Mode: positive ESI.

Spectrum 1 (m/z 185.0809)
strong (>30%): 153.0541 [C8H9O3+ (loss of CH4O)] 185.0808 [precursor]
medium (5-30%): 110.0374 117.9852 125.0606 [C7H9O2+ (loss of C2H4O2)] 139.0369 154.0629 [C8H10O3+•] 155.0743 167.1058
weak (<5%): 86.0959 95.0832 123.0080 127.0738 129.1030 139.1148 140.0467 150.9831 152.1494 156.1065 163.1131 166.0849 169.0513
Result: Ion C9H13O4+, likely [M+H]+ of C9H12O4; structure open. RT 1.9 min.
Ranked candidates for C9H12O4 [M+H]+: 0.36 3,4,5-Trimethoxyphenol, COc1cc(O)cc(OC)c1OC; 0.09 2,4,5-trimethoxyphenol, COc1cc(OC)c(OC)cc1O; 0.05 5-(dimethoxymethyl)benzene-1,3-diol, COC(OC)c1cc(O)cc(O)c1; 0.50 other

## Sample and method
Organism: Homo sapiens
Instrument: maXis
Preparation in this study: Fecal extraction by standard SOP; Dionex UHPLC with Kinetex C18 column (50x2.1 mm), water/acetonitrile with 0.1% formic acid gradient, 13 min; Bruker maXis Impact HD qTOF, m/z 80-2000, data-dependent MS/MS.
Material: feces
Study: Danone fermentation study
Keywords: fecal, fermentation, fermented foods
Accession: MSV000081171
